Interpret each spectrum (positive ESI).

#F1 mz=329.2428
over 33%: 70.065 [C4H8N+],112.076 [C6H10NO+],175.108 [C7H15N2O3+]
8 to 33%: 129.102 [C6H13N2O+]
up to 8%: 89.060,107.085 [C8H11+],115.086 [C5H11N2O+],149.132 [C11H17+],188.089,269.222 [C15H29N2O2+ loss of C2H4O2]
Identity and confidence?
Level 3: related to the [M+H]+ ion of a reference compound, CCCCCCCCCCCCCCCC(=O)NCCCC(NC(C)=O)C(=O)O, with -C6H12 (-84.0939 Da). (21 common, 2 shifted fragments) So [M+H]+ of C17H32N2O4. Probably C6H12 fewer (shorter chain); the site is not known. The link is tentative. It comes off at 281 s.

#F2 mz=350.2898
over 33%: 258.242 [C15H32NO2+ loss of C3H8O3],350.290 [C18H40NO5+ precursor]
8 to 33%: 85.028 [C4H5O2+],132.102 [C6H14NO2+],161.132 [C12H17+]
up to 8%: 58.066 [C3H8N+],90.976,113.060 [C6H9O2+],227.201,259.245
Best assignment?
The ion is C18H40NO5+. Confidence 0.91. It comes off at 283 s.

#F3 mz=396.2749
over 33%: 81.070 [C6H9+],91.054 [C7H7+],93.070 [C7H9+],105.070 [C8H9+],117.070 [C9H9+],119.085 [C9H11+],131.085 [C10H11+],143.086 [C11H11+],145.101 [C11H13+],169.101 [C13H13+]
Which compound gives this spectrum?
C22H38NO5+; most likely C22H34O5 as [M+NH4]+. No structure assigned. Confidence 0.89. It comes off at 286 s.

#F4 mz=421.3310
over 33%: 95.086 [C7H11+],385.310 [C26H41O2+ loss of 2 H2O]
8 to 33%: 81.070 [C6H9+],93.070 [C7H9+],107.085 [C8H11+],129.091 [C7H13O2+],135.117 [C10H15+],145.101 [C11H13+],349.289,367.299 [C26H39O+ loss of 3 H2O]
Which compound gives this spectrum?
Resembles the [M+H-H2O]+ spectrum of cholic acid (CC(CCC(=O)O)C1CCC2C3C(O)CC4CC(O)CCC4(C)C3CC(O)C12C, m/z 391.2843); the precursor differs by +C2H6. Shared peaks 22, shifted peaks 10. That gives C26H45O4+. Treat the relationship as a lead only. It comes off at 288 s.

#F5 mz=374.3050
over 33%: 100.076 [C5H10NO+],321.257 [C24H33+ loss of 2 H2O + NH3],339.268 [C24H35O+ loss of H2O + NH3],356.295 [C24H38NO+ loss of H2O]
8 to 33%: 135.117 [C10H15+],149.132 [C11H17+],161.132 [C12H17+],175.148 [C13H19+],177.127 [C12H17O+],201.164 [C15H21+]
What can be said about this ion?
The ion is C24H40NO2+. Confidence 0.97. It comes off at 306 s.

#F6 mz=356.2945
over 33%: 100.076 [C5H10NO+],201.163 [C15H21+],339.268 [C24H35O+ loss of NH3],356.294 [C24H38NO+ precursor]
8 to 33%: 81.070 [C6H9+],135.117 [C10H15+],147.117 [C11H15+],161.132 [C12H17+],175.148 [C13H19+],321.258 [C24H33+ loss of H2O + NH3]
Which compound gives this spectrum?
The ion is C24H38NO+. Confidence 0.99. Possibly an in-source product of F5. It comes off at 306 s.

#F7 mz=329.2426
over 33%: 129.066 [C5H9N2O2+],130.050 [C5H8NO3+]
8 to 33%: 83.060 [C4H7N2+],84.044 [C4H6NO+],101.071 [C4H9N2O+],147.076 [C5H11N2O3+],200.201 [C12H26NO+]
up to 8%: 57.070 [C4H9+],84.081,95.085 [C7H11+]
What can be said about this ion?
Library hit: CCCCCCCCCCCC(=O)NC(CCC(N)=O)C(=O)O; C17H32N2O4; [M+H]+. The spectrum does not place double bonds or branches. It comes off at 313 s.

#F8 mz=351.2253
over 33%: 351.225 [C17H32N2NaO4+ precursor]
8 to 33%: 151.048 [C5H8N2NaO2+],152.032 [C5H7NNaO3+],169.058 [C5H10N2NaO3+]
up to 8%: 69.070 [C5H9+],95.085 [C7H11+],123.053 [C4H8N2NaO+],124.037 [C4H7NNaO2+],291.190,334.198 [C17H29NNaO4+ loss of NH3]
Which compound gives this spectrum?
C17H32N2NaO4+; most likely C17H32N2O4 as [M+Na]+. No structure assigned. Class: Carboxylic acids and derivatives. Confidence 0.97. It comes off at 313 s.
Possible structures for C17H32N2O4 [M+Na]+ (probability): 5-amino-2-(dodecanoylamino)-5-oxopentanoic acid, CCCCCCCCCCCC(=O)NC(CCC(N)=O)C(=O)O: 0.17; not listed: 0.83

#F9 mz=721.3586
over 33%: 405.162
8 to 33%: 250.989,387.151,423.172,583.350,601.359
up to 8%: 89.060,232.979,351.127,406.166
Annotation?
No confident match or formula. It comes off at 321 s.

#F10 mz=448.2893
over 33%: 138.055 [C7H8NO2+]
8 to 33%: 126.055 [C6H8NO2+],144.066 [C6H10NO3+],168.065 [C8H10NO3+],186.076 [C8H12NO4+],191.143 [C13H19O+],403.123,421.134,426.139
up to 8%: 204.086 [C8H14NO5+]
What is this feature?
C22H42NO8+; most likely C22H41NO8 as [M+H]+. No structure assigned. Confidence 0.94. It comes off at 322 s.
Possible structures for C22H41NO8 [M+H]+ (probability): CC(=O)N(C(=O)CCCCCCCCCCCCCO)C1C(O)OC(CO)C(O)C1O (in silico): 0.09; CCCCCCCCCCCC(O)CC(=O)C1(O)OC(CO)C(O)C(O)C1NC(C)=O: 0.05; CCCCCCCCCCCC(O)CC(=O)OC1OC(CO)C(O)C(O)C1NC(C)=O: 0.05; not listed: 0.81

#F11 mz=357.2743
over 33%: 70.065 [C4H8N+],112.076 [C6H10NO+],175.108 [C7H15N2O3+]
8 to 33%: 115.086 [C5H11N2O+],129.102 [C6H13N2O+]
up to 8%: 116.070 [C5H10NO2+],157.097 [C7H13N2O2+],297.253 [C17H33N2O2+ loss of C2H4O2]
Annotation?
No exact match. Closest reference: a known compound, CCCCCCCCCCCCCCCC(=O)NCCCC(NC(C)=O)C(=O)O ([M+H]+ 413.3374), shifted by -56.0626 (-C4H8). 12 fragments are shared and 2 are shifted. Ion C19H37N2O4+, neutral C19H36N2O4. Suggests C4H8 fewer (shorter chain). Treat the relationship as a lead only. It comes off at 324 s.

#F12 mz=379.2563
over 33%: 379.256 [C19H36N2NaO4+ precursor]
8 to 33%: 151.084 [C6H12N2NaO+],152.068 [C6H11NNaO2+],197.089 [C7H14N2NaO3+]
up to 8%: 79.054 [C6H7+],81.070 [C6H9+],93.070 [C7H9+],95.085 [C7H11+],107.086 [C8H11+],180.063 [C7H11NNaO3+]
Which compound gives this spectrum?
C19H36N2NaO4+; most likely C19H36N2O4 as [M+Na]+. No structure assigned. Class: Carboxylic acids and derivatives. Confidence 0.98. It comes off at 324 s.
Possible structures for C19H36N2O4 [M+Na]+ (probability): CCCCCCCCCCCC(=O)NC(CCCNC(C)=O)C(=O)O (in silico): 0.13; 2-(dodecanoylamino)-5-(ethylamino)-5-oxopentanoic acid, CCCCCCCCCCCC(=O)NC(CCC(=O)NCC)C(=O)O: 0.04; not listed: 0.83

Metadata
Organism: Homo sapiens
Mass spectrometer: Q Exactive
Study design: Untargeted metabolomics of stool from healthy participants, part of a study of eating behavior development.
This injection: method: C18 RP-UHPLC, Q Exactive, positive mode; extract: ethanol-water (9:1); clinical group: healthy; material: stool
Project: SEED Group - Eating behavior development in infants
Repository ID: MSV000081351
